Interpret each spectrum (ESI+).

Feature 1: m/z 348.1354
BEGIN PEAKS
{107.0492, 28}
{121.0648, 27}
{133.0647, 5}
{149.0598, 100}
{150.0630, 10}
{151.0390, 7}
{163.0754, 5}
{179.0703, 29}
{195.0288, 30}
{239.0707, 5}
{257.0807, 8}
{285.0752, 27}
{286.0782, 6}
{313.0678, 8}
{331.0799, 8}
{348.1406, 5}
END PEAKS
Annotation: No confident match or formula. It comes off at 1.4 min.

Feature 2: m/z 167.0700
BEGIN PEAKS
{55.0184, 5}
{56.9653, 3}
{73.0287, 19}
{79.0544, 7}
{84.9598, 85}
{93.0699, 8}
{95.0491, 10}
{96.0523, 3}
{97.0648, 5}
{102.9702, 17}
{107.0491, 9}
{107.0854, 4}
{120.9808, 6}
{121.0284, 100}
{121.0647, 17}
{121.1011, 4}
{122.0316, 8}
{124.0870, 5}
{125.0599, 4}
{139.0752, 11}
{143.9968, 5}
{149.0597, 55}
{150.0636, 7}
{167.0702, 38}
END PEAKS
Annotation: Peaks explained: 149.0597 C9H9O2+, 121.0284 C7H5O2+, 73.0287 C3H5O2+. Ion formula C9H11O3+; adduct and structure open. Likely class: Organooxygen compounds. It comes off at 1.4 min.

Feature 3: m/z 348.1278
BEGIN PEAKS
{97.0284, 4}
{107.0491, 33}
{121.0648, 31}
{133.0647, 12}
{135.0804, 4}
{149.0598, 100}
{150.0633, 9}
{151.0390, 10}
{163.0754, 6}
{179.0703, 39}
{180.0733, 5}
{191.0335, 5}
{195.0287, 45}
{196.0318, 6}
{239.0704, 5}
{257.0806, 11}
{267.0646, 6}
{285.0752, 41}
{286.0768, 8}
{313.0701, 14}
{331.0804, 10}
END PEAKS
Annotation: Not annotated. It comes off at 1.5 min.

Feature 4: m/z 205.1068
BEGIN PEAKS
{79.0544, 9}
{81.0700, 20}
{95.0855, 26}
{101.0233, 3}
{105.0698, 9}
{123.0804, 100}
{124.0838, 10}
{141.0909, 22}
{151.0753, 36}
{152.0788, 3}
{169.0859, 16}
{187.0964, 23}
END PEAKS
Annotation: Fragment formulas: 151.0753 C9H11O2+, 123.0804 C8H11O+, 95.0855 C7H11+. Level 3: related to the [M+H]+ ion of Hydroxysebacic acid, O=C(O)CCCCCCC(O)CC(=O)O, with -CH2 (-14.0157 Da). That gives C9H16O5 ([M+H]+). The scaffold is a hypothesis. It comes off at 1.5 min.

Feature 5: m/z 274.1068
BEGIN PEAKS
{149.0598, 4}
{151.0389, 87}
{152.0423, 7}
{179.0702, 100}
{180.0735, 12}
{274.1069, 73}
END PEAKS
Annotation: Formula C15H15NO4 ([M+H]+), rings plus double bonds: 9. No structure assigned. It comes off at 1.5 min.

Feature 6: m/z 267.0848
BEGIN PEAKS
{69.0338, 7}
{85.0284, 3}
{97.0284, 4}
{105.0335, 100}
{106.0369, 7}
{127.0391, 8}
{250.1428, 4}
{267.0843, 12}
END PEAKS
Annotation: Main product ions: 127.0391 C6H7O3+, 105.0335 C7H5O+, 97.0284 C5H5O2+, 69.0338 C4H5O+. Ion formula C13H15O6+; adduct and structure open. It comes off at 1.5 min.
Candidates, with the chance of each: 0.24 vacciniin, O=C(OCC1OC(O)C(O)C(O)C1O)c1ccccc1 as [M+H-H2O]+; 0.04 O=C(OC1C(CO)OC(O)C(O)C1O)c1ccccc1 as [M+H-H2O]+; 0.03 O=C(OC1C(O)C2COC(O2)C1O)c1ccccc1 as [M+H]+; 0.03 O=C(OC1C2OCC(O2)C(O)C1O)c1ccccc1 as [M+H]+; 0.03 O=C(OC1C2COC(O2)C(O)C1O)c1ccccc1 as [M+H]+; 0.63 something else

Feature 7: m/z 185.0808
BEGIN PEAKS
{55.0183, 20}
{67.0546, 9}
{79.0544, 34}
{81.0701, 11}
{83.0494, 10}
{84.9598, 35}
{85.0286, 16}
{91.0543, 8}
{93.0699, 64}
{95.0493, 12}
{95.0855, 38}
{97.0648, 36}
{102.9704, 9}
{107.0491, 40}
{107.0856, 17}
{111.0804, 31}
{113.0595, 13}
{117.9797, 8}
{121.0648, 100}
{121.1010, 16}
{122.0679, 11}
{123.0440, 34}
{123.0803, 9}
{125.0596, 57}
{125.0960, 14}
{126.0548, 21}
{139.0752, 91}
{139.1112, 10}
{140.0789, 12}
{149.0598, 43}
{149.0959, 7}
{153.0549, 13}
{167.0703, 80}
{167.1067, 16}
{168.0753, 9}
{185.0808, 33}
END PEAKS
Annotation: Main product ions: 139.0752 C8H11O2+, 121.0648 C8H9O+. Ion C9H13O4+, likely [M+H]+ of C9H12O4; structure open. It comes off at 1.5 min.

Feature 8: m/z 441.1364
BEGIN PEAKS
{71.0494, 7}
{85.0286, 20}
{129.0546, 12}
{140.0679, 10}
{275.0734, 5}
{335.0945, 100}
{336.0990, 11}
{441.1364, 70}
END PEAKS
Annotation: Ion C18H26NaO11+, likely [M+Na]+ of C18H26O11; structure open. It comes off at 1.5 min.

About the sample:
Organism: Mus musculus
Mass spectrometer: Q Exactive
Study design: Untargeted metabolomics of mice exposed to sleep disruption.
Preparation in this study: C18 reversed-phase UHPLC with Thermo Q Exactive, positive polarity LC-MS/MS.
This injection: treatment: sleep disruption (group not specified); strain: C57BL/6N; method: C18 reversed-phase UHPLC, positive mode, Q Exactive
Dataset: ONR MouseStudy
Accession: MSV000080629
